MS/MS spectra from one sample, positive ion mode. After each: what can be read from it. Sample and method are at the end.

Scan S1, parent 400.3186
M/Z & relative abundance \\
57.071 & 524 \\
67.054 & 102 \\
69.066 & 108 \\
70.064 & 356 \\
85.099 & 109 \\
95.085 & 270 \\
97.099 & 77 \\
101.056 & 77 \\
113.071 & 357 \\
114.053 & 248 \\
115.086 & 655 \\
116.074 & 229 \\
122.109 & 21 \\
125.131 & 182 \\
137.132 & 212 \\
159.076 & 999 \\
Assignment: Likely formula C21H41N3O4 ([M+H]+, ion C21H42N3O4+). Class: Carboxylic acids and derivatives. Confidence 0.93. Retention time: 1578 s.
Peak formulas, by exact mass: 57.071 C4H9+; 67.054 C5H7+; 70.064 C4H8N+; 85.099 C6H13+; 95.085 C7H11+; 97.099 C7H13+; 113.071 C5H9N2O+; 114.053 C5H8NO2+; 115.086 C5H11N2O+; 125.131 C9H17+; 137.132 C10H17+; 159.076 C6H11N2O3+

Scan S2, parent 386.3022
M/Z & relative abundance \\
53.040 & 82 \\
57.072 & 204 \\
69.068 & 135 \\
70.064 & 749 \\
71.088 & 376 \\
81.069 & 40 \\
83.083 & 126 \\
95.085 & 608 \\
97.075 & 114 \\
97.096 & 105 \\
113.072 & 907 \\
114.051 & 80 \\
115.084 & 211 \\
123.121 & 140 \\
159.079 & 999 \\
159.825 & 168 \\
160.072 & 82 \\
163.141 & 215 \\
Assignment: Level 3: C20H39N3O4 | [M+H]+ | Citrulline-C14:0 or isomer | CCCCCCCCCCCCCC(=O)NC(CCCNC(N)=O)C(=O)O The spectrum does not place double bonds or branches. Retention time: 1556 s.
Peak formulas, by exact mass: 69.068 C5H9+; 70.064 C4H8N+; 81.069 C6H9+; 95.085 C7H11+; 97.075 C5H9N2+; 113.072 C5H9N2O+; 115.084 C5H11N2O+

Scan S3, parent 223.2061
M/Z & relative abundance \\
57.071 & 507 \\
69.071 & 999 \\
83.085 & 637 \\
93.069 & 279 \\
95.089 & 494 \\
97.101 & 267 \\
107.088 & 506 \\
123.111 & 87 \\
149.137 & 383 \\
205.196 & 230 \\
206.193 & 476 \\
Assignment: Likely formula C15H26O ([M+H]+, ion C15H27O+). Confidence 0.93. Retention time: 1627 s.
Peak formulas, by exact mass: 57.071 C4H9+; 69.071 C5H9+; 83.085 C6H11+; 93.069 C7H9+; 97.101 C7H13+; 205.196 C15H25+ (loss of H2O)
Possible structures for C15H26O [M+H]+ (probability): 42% Bisabolol, CC(C)=CCCC(C)(O)C1CC=C(C)CC1; 58% other

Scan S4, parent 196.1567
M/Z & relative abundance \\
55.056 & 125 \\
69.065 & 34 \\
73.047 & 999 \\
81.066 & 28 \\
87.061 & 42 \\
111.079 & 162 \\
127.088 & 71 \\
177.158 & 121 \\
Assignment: Not annotated. Retention time: 1563 s.

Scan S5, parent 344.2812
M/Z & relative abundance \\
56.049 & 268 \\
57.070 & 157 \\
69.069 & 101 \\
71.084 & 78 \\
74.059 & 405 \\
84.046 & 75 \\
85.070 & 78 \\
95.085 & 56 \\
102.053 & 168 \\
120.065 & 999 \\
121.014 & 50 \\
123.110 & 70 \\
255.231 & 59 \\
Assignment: Composition C19H38NO4+; not identified further. Class: Carboxylic acids and derivatives. Confidence 1.00. Retention time: 1626 s.
Peak formulas, by exact mass: 56.049 C3H6N+; 57.070 C4H9+; 69.069 C5H9+; 71.084 C5H11+; 74.059 C3H8NO+; 84.046 C4H6NO+; 95.085 C7H11+; 120.065 C4H10NO3+; 255.231 C16H31O2+ (loss of C3H7NO2)

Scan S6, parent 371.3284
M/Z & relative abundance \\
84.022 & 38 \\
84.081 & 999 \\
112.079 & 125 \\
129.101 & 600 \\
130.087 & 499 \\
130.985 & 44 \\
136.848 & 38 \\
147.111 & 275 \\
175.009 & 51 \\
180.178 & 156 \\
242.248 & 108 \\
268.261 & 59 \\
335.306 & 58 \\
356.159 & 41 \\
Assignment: C21H42N2O3, [M+H]+, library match (level 2). SMILES CCCCCCCCCCCCCCC(=O)NC(CCCCN)C(=O)O Branching and double-bond position are not determined by this spectrum. Retention time: 1564 s.
Peak formulas, by exact mass: 84.081 C5H10N+; 129.101 C6H13N2O+; 130.087 C6H12NO2+; 147.111 C6H15N2O2+; 242.248 C15H32NO+; 268.261 C17H34NO+; 335.306 C21H39N2O+ (loss of 2 H2O)

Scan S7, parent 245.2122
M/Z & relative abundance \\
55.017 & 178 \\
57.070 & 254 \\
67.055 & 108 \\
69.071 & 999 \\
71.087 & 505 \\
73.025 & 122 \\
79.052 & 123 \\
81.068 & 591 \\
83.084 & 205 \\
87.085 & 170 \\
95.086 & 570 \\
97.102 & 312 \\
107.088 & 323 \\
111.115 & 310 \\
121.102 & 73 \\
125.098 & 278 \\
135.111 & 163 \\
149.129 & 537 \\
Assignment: Likely formula C14H28O3 ([M+H]+, ion C14H29O3+). Class: Fatty Acyls. Confidence 0.75. Retention time: 1597 s.
Peak formulas, by exact mass: 55.017 C3H3O+; 57.070 C4H9+; 67.055 C5H7+; 69.071 C5H9+; 71.087 C5H11+; 81.068 C6H9+; 83.084 C6H11+; 95.086 C7H11+; 97.102 C7H13+; 111.115 C8H15+; 121.102 C9H13+
Possible structures for C14H28O3 [M+H]+ (probability): 25% hydroxytetradecanoate, CCCCCCCCCCCC(O)CC(=O)O; 11% 14-hydroxytetradecanoate, O=C(O)CCCCCCCCCCCCCO; 6% 2-hydroxymyristate, CCCCCCCCCCCCC(O)C(=O)O; 58% other

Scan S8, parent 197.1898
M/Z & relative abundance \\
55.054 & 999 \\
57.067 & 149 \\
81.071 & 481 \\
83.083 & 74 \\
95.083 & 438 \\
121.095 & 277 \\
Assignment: Composition C13H25O+; not identified further. Confidence 0.93. Retention time: 1592 s.
Peak formulas, by exact mass: 55.054 C4H7+; 81.071 C6H9+; 83.083 C6H11+; 95.083 C7H11+
Possible structures for C13H24O [M+H]+ (probability): 14% 2-Methyl-4-(1,1,2-trimethylpropyl)cyclohexanone, CC1CC(C(C)(C)C(C)C)CCC1=O; 86% other

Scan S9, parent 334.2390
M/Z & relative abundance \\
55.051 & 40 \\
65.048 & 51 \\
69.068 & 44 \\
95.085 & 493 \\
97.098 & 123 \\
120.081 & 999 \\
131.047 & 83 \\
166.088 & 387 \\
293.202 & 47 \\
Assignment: Likely formula C20H31NO3 ([M+H]+, ion C20H32NO3+). Class: Carboxylic acids and derivatives. Confidence 0.97. Retention time: 1603 s.
Peak formulas, by exact mass: 69.068 C5H9+; 95.085 C7H11+; 120.081 C8H10N+

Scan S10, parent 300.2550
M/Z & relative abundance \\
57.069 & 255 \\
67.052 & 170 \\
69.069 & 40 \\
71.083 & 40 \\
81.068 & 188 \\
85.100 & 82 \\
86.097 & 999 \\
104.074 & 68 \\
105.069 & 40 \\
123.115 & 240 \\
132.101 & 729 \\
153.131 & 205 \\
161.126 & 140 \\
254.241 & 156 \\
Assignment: Likely formula C17H33NO3 ([M+H]+, ion C17H34NO3+). Confidence 0.95. Retention time: 1600 s.
Peak formulas, by exact mass: 57.069 C4H9+; 67.052 C5H7+; 81.068 C6H9+; 85.100 C6H13+; 86.097 C5H12N+; 105.069 C8H9+; 123.115 C9H15+; 132.101 C6H14NO2+

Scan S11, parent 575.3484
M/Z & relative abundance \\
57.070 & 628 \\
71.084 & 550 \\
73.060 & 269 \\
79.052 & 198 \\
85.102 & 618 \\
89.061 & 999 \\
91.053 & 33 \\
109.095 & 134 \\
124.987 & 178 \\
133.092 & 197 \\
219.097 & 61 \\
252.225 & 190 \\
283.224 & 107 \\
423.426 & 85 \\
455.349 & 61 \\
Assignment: Composition C26H55O11S+; not identified further. This ion alone may not settle the call. Confidence 0.95. Retention time: 1566 s.
Peak formulas, by exact mass: 57.070 C4H9+; 71.084 C5H11+; 85.102 C6H13+; 89.061 C4H9O2+; 283.224 C17H31O3+

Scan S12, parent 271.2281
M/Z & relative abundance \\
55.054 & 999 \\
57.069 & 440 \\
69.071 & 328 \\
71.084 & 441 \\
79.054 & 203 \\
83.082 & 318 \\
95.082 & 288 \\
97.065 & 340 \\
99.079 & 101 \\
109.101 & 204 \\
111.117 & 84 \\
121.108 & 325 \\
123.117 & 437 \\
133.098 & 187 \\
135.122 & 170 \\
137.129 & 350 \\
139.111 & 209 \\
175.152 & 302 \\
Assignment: Best ion formula, uncertain: C16H31O3+. Confidence 0.85. Retention time: 1601 s.
Peak formulas, by exact mass: 55.054 C4H7+; 57.069 C4H9+; 69.071 C5H9+; 71.084 C5H11+; 79.054 C6H7+; 97.065 C6H9O+; 99.079 C6H11O+; 109.101 C8H13+; 111.117 C8H15+; 123.117 C9H15+; 139.111 C9H15O+

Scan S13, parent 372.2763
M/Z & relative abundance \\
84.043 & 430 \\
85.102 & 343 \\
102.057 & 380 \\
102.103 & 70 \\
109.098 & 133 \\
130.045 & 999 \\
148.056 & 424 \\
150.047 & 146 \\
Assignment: C20H37NO5, [M+H]+, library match (level 2). SMILES CCCCCCCCCCCCCCC(=O)NC(CCC(=O)O)C(=O)O Chain, branch and double-bond positions are not determined. Retention time: 1610 s.
Peak formulas, by exact mass: 84.043 C4H6NO+; 85.102 C6H13+

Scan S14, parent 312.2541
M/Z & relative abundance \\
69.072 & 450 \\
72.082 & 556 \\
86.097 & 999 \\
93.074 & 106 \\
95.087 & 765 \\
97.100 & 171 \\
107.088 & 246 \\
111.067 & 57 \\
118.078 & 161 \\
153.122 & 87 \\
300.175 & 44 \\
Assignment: C18H33NO3, [M+H]+: FA 12:1 amide of leucine or an isomer (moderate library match). The chain is known only by its carbons and double bonds. Class: N-acyl amide. Retention time: 1608 s.
Peak formulas, by exact mass: 72.082 C4H10N+; 86.097 C5H12N+; 95.087 C7H11+; 97.100 C7H13+

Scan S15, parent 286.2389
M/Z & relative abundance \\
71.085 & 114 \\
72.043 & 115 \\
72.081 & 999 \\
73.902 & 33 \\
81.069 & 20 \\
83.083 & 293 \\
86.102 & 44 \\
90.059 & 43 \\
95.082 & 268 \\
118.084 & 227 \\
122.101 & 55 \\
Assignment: Likely formula C16H31NO3 ([M+H]+, ion C16H32NO3+). Confidence 0.91. Retention time: 1577 s.
Peak formulas, by exact mass: 71.085 C5H11+; 72.043 C3H6NO+; 72.081 C4H10N+; 83.083 C6H11+; 118.084 C5H12NO2+

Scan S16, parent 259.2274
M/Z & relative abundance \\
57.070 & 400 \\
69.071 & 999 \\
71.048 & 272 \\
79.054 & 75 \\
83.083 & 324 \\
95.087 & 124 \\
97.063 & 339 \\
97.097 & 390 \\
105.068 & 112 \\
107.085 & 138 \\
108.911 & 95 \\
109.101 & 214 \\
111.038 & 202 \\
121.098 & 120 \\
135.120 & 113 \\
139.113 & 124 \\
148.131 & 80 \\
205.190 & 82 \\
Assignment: Likely formula C15H30O3 ([M+H]+, ion C15H31O3+). Class: Fatty Acyls. Confidence 0.94. Retention time: 1625 s.
Peak formulas, by exact mass: 57.070 C4H9+; 69.071 C5H9+; 71.048 C4H7O+; 79.054 C6H7+; 95.087 C7H11+; 97.063 C6H9O+; 105.068 C8H9+; 107.085 C8H11+; 109.101 C8H13+; 139.113 C9H15O+

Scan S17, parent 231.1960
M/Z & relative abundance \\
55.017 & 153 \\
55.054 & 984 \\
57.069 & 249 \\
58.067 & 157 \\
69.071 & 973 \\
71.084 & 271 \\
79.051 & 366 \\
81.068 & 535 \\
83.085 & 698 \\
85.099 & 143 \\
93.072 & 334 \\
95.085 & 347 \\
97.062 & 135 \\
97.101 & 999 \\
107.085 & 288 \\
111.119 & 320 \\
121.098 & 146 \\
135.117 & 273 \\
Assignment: Likely formula C13H26O3 ([M+H]+, ion C13H27O3+). Confidence 0.95. Retention time: 1557 s.
Peak formulas, by exact mass: 55.017 C3H3O+; 55.054 C4H7+; 57.069 C4H9+; 69.071 C5H9+; 71.084 C5H11+; 81.068 C6H9+; 83.085 C6H11+; 85.099 C6H13+; 93.072 C7H9+; 95.085 C7H11+; 97.101 C7H13+; 107.085 C8H11+; 135.117 C10H15+ (loss of C3H12O3)
Possible structures for C13H26O3 [M+H]+ (probability): 10% 3-Hydroxytridecanoic acid, CCCCCCCCCCC(O)CC(=O)O; 7% 13-Hydroxytridecanoic acid, O=C(O)CCCCCCCCCCCCO; 4% 8-hydroxytridecanoic acid, CCCCCC(O)CCCCCCC(=O)O; 3% 7-hydroxytridecanoic acid, CCCCCCC(O)CCCCCC(=O)O; 76% other

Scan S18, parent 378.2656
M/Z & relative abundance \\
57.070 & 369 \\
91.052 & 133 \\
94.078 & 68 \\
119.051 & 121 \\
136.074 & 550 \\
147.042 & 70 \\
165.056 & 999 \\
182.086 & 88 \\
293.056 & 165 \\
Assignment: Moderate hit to Tyr-C13:0, CCCCCCCCCCCCC(=O)NC(Cc1ccc(O)cc1)C(=O)O; C22H35NO4 as [M+H]+. The formula is firmer than the structure. Chain isomers are possible. Retention time: 1590 s.
Peak formulas, by exact mass: 57.070 C4H9+; 91.052 C7H7+; 119.051 C8H7O+; 136.074 C8H10NO+

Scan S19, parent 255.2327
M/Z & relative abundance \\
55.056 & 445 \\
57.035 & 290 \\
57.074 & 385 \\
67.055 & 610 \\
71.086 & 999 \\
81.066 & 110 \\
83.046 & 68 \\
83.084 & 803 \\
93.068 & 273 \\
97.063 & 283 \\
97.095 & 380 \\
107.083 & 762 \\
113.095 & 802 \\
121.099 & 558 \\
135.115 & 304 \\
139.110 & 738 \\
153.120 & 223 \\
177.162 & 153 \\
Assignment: Composition C16H31O2+; not identified further. Confidence 0.98. Retention time: 1568 s.
Peak formulas, by exact mass: 57.035 C3H5O+; 67.055 C5H7+; 71.086 C5H11+; 83.084 C6H11+; 93.068 C7H9+; 97.063 C6H9O+; 113.095 C7H13O+; 121.099 C9H13+; 135.115 C10H15+; 139.110 C9H15O+; 177.162 C13H21+ (loss of C3H10O2)

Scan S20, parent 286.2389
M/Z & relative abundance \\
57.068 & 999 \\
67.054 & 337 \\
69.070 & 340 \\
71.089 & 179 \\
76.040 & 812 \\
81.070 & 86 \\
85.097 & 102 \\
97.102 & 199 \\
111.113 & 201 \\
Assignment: Formula C16H31NO3, ion [M+H]+. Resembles Gly-C14:0 (C(CCC)CCCCCCCCCC(=O)NCC(=O)O) but not peak for peak; possibly an isomer. Branching and double-bond position are not determined by this spectrum. Class: Organic acids and derivatives > Carboxylic acids and derivatives. Retention time: 1612 s.
Peak formulas, by exact mass: 57.068 C4H9+; 67.054 C5H7+; 69.070 C5H9+; 76.040 C2H6NO2+; 81.070 C6H9+; 97.102 C7H13+

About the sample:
Source: Streptomyces sp.
MS platform: 6530A Q-TOF LC/MS
Latitude and longitude as deposited: 18.06 N, 89.48 W
Strain: KL111A
Dataset: Mexican Actinobacterial Isolates
Accession: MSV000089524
